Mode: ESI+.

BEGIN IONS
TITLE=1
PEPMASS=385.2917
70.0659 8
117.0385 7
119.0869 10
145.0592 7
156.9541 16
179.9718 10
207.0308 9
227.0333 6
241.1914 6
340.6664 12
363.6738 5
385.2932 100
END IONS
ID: No confident match or formula. Retention 17.7 min.

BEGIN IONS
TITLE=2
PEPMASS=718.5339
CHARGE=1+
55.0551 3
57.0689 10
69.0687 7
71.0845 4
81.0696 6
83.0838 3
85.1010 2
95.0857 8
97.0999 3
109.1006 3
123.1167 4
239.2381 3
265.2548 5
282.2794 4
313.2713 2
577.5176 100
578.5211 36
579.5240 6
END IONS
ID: Level 3: PE 34:1 | C39H76NO8P | [M+H]+. Only the total of carbons and double bonds is known. Retention 17.7 min.
Assigned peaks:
577.5176 C37H69O4+ loss of C2H8NO4P
282.2794 C18H36NO+
95.0857 C7H11+
81.0696 C6H9+
57.0689 C4H9+

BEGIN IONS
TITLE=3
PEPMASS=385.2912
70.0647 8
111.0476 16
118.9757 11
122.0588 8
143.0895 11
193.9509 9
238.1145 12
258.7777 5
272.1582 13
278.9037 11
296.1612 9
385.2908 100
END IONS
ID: Unassigned. Retention 17.7 min.

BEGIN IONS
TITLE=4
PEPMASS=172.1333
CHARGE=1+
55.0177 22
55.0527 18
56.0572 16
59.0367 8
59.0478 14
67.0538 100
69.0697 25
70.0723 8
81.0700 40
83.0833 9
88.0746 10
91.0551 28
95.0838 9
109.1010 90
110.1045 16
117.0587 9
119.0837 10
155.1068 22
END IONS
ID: Composition C9H18NO2+; not identified further. Retention 17.8 min.
Assigned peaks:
155.1068 C9H15O2+ loss of NH3
109.1010 C8H13+ loss of CH5NO2
91.0551 C7H7+ loss of C2H11NO2
81.0700 C6H9+ loss of C3H9NO2
69.0697 C5H9+ loss of C4H9NO2
67.0538 C5H7+ loss of C4H11NO2
55.0177 C3H3O+ loss of C6H15NO

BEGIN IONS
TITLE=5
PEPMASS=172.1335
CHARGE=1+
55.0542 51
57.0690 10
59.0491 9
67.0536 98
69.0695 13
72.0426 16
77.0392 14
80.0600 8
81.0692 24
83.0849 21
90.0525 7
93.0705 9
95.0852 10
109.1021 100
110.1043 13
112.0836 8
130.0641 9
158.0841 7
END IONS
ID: Composition C9H18NO2+; not identified further. Retention 17.8 min.
Assigned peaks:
109.1021 C8H13+ loss of CH5NO2
95.0852 C7H11+ loss of C2H7NO2
93.0705 C7H9+ loss of C2H9NO2
83.0849 C6H11+ loss of C3H7NO2
81.0692 C6H9+ loss of C3H9NO2
77.0392 C6H5+ loss of C3H13NO2
69.0695 C5H9+ loss of C4H9NO2
67.0536 C5H7+ loss of C4H11NO2
59.0491 C3H7O+ loss of C6H11NO
57.0690 C4H9+ loss of C5H9NO2
55.0542 C4H7+ loss of C5H11NO2

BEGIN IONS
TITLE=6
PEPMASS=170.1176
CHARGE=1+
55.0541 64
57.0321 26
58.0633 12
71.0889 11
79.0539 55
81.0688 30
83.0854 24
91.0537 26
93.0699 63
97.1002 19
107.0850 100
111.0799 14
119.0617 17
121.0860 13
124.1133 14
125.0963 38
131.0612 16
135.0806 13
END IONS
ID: Composition C9H16NO2+; not identified further. Retention 17.9 min.
Assigned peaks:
135.0806 C9H11O+ loss of H2O + NH3
125.0963 C8H13O+ loss of CH3NO
111.0799 C7H11O+ loss of C2H5NO
107.0850 C8H11+ loss of CH5NO2
97.1002 C7H13+ loss of C2H3NO2
93.0699 C7H9+ loss of C2H7NO2
91.0537 C7H7+ loss of C2H9NO2
83.0854 C6H11+ loss of C3H5NO2
79.0539 C6H7+ loss of C3H9NO2
55.0541 C4H7+ loss of C5H9NO2

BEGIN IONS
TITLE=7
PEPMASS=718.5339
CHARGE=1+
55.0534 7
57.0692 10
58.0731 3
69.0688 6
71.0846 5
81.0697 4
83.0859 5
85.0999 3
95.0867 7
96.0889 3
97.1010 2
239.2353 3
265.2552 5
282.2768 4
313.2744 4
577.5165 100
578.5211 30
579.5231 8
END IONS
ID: Fragments are those of a phosphatidylethanolamine. Mass fits PE 34:1, C39H76NO8P, as [M+H]+. Sum composition; the individual chains are not resolved. Retention 17.9 min.
Assigned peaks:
313.2744 C19H37O3+
83.0859 C6H11+
81.0697 C6H9+
71.0846 C5H11+
57.0692 C4H9+
55.0534 C4H7+

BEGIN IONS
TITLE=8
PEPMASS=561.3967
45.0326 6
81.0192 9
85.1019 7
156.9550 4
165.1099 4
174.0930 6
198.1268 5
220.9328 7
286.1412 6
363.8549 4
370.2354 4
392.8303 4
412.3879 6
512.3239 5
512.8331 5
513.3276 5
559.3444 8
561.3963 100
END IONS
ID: No annotation. Retention 18.0 min.

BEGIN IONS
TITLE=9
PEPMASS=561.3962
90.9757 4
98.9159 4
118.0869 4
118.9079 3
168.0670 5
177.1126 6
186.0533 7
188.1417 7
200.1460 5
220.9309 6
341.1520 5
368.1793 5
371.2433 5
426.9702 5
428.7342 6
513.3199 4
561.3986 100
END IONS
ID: Not annotated. Retention 18.0 min.

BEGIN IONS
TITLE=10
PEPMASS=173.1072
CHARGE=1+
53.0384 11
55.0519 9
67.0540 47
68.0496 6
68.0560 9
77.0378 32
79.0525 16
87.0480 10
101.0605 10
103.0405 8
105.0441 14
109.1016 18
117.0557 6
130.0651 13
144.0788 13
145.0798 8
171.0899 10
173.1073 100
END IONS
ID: Composition C11H13N2+; not identified further. Retention 18.0 min.
Assigned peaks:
173.1073 C11H13N2+ precursor
130.0651 C9H8N+ loss of C2H5N
105.0441 C6H5N2+ loss of C5H8
77.0378 C6H5+ loss of C5H8N2
68.0496 C4H6N+ loss of C7H7N
67.0540 C5H7+ loss of C6H6N2
53.0384 C4H5+ loss of C7H8N2

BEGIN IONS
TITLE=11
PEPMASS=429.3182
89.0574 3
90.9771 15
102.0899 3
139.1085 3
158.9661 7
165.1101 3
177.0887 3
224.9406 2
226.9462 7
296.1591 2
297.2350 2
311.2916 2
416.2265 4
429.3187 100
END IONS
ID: No confident match or formula. Retention 18.0 min.

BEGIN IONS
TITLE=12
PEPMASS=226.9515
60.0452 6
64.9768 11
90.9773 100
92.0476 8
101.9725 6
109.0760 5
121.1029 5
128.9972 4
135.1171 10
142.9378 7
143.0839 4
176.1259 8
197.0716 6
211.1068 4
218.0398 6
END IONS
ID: Unknown. Retention 18.1 min.

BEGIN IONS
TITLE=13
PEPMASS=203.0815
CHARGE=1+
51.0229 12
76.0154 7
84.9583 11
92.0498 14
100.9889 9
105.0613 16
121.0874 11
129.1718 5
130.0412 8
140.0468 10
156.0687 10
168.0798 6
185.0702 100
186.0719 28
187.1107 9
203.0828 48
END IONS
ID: Ion C11H11N2O2+, likely [M+H]+ of C11H10N2O2; structure open. Retention 18.1 min.
Assigned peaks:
203.0828 C11H11N2O2+ precursor
185.0702 C11H9N2O+ loss of H2O
156.0687 C10H8N2+•
92.0498 C6H6N+ loss of C5H5NO2
51.0229 C4H3+ loss of C7H8N2O2
Candidates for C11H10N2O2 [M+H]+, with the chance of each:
Vasicinone, O=c1c2ccccc2nc2n1CCC2O: 0.43
not listed: 0.57

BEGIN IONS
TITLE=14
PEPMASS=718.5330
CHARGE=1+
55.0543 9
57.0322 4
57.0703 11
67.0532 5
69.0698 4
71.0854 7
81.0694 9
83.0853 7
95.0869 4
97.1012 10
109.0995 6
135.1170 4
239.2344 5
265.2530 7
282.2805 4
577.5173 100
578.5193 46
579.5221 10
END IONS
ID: Lipid: PE 34:1 (C39H76NO8P, [M+H]+). Retention 18.1 min.
Assigned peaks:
577.5173 C37H69O4+ loss of C2H8NO4P
282.2805 C18H36NO+
265.2530 C18H33O+
97.1012 C7H13+
83.0853 C6H11+
81.0694 C6H9+
71.0854 C5H11+
69.0698 C5H9+
57.0703 C4H9+
55.0543 C4H7+

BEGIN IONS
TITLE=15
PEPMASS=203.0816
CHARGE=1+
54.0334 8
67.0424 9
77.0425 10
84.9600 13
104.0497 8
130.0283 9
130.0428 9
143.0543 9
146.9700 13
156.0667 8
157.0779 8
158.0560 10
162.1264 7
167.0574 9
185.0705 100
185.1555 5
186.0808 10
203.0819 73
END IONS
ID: Ion C11H11N2O2+, likely [M+H]+ of C11H10N2O2; structure open. Retention 18.1 min.
Assigned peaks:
203.0819 C11H11N2O2+ precursor
185.0705 C11H9N2O+ loss of H2O
104.0497 C7H6N+ loss of C4H5NO2
54.0334 C3H4N+ loss of C8H7NO2
Candidates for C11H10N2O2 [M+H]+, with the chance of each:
Vasicinone, O=c1c2ccccc2nc2n1CCC2O: 0.43
not listed: 0.57

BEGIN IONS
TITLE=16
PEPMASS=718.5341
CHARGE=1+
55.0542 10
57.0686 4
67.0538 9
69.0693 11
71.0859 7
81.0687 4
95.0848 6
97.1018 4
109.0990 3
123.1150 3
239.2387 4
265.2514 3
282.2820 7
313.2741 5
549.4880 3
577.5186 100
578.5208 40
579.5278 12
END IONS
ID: Level 3: PE 34:1 | C39H76NO8P | [M+H]+. Only the total of carbons and double bonds is known. Retention 18.2 min.
Assigned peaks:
577.5186 C37H69O4+ loss of C2H8NO4P
313.2741 C19H37O3+
97.1018 C7H13+
95.0848 C7H11+
71.0859 C5H11+
69.0693 C5H9+
67.0538 C5H7+
55.0542 C4H7+

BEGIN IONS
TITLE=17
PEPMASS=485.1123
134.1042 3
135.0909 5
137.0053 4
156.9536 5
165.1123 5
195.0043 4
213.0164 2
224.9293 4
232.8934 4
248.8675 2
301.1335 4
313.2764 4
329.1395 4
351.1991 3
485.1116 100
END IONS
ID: No confident match or formula. Retention 18.2 min.

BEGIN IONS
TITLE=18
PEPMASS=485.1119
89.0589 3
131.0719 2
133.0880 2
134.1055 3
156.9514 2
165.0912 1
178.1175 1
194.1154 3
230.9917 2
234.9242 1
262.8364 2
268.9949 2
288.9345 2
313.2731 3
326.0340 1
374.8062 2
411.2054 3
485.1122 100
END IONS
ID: No annotation. Retention 18.2 min.

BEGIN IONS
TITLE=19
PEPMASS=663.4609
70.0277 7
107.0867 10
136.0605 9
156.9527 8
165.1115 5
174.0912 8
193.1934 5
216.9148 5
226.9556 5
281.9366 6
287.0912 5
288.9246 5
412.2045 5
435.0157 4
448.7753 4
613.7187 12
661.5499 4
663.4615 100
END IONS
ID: Not annotated. Retention 18.3 min.

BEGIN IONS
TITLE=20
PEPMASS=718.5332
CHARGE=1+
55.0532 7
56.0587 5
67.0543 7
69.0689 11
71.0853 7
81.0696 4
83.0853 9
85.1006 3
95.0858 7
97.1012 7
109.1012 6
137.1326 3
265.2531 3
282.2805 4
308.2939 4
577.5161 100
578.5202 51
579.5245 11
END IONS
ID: Level 3: PE 34:1 | C39H76NO8P | [M+H]+. Retention 18.4 min.
Assigned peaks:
308.2939 C20H38NO+
109.1012 C8H13+
97.1012 C7H13+
95.0858 C7H11+
83.0853 C6H11+
71.0853 C5H11+
67.0543 C5H7+

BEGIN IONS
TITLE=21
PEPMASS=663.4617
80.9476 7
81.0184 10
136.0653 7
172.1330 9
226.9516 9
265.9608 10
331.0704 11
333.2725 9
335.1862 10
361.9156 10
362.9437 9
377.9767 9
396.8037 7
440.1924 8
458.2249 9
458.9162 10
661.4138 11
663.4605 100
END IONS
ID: Unassigned. Retention 18.6 min.

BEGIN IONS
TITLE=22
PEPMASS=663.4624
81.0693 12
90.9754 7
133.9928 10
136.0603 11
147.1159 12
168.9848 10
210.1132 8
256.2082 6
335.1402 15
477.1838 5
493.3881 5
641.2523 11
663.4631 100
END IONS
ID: No annotation. Retention 18.6 min.

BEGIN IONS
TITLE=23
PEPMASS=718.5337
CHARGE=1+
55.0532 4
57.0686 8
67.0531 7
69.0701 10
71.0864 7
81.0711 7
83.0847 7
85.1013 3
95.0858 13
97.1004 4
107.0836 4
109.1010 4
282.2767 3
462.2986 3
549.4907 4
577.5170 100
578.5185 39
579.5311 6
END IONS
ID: Lipid: PE 34:1 (C39H76NO8P, [M+H]+). Retention 18.6 min.
Assigned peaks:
577.5170 C37H69O4+ loss of C2H8NO4P
109.1010 C8H13+
97.1004 C7H13+
95.0858 C7H11+
83.0847 C6H11+
71.0864 C5H11+
69.0701 C5H9+

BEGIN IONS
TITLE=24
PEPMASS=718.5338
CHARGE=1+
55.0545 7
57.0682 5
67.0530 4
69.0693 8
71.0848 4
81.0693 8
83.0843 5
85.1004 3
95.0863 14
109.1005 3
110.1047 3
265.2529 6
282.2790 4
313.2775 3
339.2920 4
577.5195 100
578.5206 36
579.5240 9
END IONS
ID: [M+H]+ of PE 34:1, C39H76NO8P (rule-based lipid annotation). Only the total of carbons and double bonds is known. Retention 18.6 min.
Assigned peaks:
577.5195 C37H69O4+ loss of C2H8NO4P
282.2790 C18H36NO+
265.2529 C18H33O+
95.0863 C7H11+
81.0693 C6H9+
69.0693 C5H9+
55.0545 C4H7+

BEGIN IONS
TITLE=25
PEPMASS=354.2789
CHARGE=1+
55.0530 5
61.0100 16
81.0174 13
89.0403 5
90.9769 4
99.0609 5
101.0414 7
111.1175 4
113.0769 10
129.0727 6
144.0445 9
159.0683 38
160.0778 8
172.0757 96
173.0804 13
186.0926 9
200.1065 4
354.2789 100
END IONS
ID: Ion C24H36NO+, likely [M+H]+ of C24H35NO; structure open. Class: Quinolines and derivatives. Retention 18.8 min.
Assigned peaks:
354.2789 C24H36NO+ precursor
200.1065 C13H14NO+ loss of C11H22
172.0757 C11H10NO+ loss of C13H26
159.0683 C10H9NO+•
144.0445 C9H6NO+
Candidates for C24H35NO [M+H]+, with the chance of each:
CCCCCCCCC=CCCCCCc1cc(=O)c2ccccc2[nH]1 (in silico): 0.14
not listed: 0.86

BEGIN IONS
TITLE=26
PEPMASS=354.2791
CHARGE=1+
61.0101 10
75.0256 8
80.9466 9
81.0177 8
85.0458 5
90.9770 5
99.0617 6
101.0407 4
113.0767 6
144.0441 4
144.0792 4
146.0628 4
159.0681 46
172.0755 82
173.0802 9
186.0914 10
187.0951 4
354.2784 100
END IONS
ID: Ion C24H36NO+, likely [M+H]+ of C24H35NO; structure open. Class: Quinolines and derivatives. Retention 18.8 min.
Assigned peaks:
354.2784 C24H36NO+ precursor
186.0914 C12H12NO+ loss of C12H24
172.0755 C11H10NO+ loss of C13H26
159.0681 C10H9NO+•
144.0441 C9H6NO+
Candidates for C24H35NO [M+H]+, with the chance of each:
CCCCCCCCC=CCCCCCc1cc(=O)c2ccccc2[nH]1 (in silico): 0.14
not listed: 0.86

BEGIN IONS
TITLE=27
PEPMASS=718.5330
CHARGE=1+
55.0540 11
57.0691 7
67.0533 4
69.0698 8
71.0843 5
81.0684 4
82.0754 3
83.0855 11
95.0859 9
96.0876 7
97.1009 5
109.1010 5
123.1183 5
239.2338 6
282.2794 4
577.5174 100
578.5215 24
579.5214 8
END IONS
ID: Level 3: PE 34:1 | C39H76NO8P | [M+H]+. Retention 18.8 min.
Assigned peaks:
577.5174 C37H69O4+ loss of C2H8NO4P
109.1010 C8H13+
97.1009 C7H13+
95.0859 C7H11+
83.0855 C6H11+
69.0698 C5H9+
57.0691 C4H9+
55.0540 C4H7+

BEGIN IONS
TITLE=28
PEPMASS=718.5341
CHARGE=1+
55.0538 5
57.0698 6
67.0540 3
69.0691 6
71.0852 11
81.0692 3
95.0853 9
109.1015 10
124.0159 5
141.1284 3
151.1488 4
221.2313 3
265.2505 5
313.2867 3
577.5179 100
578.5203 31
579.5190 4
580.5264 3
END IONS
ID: Level 3: PE 34:1 | C39H76NO8P | [M+H]+. Retention 18.8 min.
Assigned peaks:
577.5179 C37H69O4+ loss of C2H8NO4P
124.0159 C2H7NO3P+
109.1015 C8H13+
95.0853 C7H11+
71.0852 C5H11+
69.0691 C5H9+
57.0698 C4H9+
55.0538 C4H7+

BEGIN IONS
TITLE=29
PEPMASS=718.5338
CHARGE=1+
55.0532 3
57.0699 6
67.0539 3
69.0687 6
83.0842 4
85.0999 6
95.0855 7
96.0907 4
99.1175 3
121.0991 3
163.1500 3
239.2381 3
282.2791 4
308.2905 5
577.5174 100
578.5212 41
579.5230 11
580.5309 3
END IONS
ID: PE 34:1, C39H76NO8P, [M+H]+; phosphatidylethanolamine by its class-specific fragments. Retention 18.8 min.
Assigned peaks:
577.5174 C37H69O4+ loss of C2H8NO4P
95.0855 C7H11+
57.0699 C4H9+

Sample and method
Species: Pseudomonas aeruginosa
Instrument: timsTOF Pro
Study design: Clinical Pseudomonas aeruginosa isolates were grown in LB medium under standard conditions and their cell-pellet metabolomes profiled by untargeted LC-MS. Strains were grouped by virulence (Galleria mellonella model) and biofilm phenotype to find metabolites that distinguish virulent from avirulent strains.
Sample metadata: material: bacterial cell pellet; method: reversed-phase C18 LC-MS, ESI positive, timsTOF Pro; medium: LB medium; extract: methanol; strain: isolate ESP088; time: grown to OD600 about 2
Dataset: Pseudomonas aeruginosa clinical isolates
Tags: Pseudomonas aeruginosa
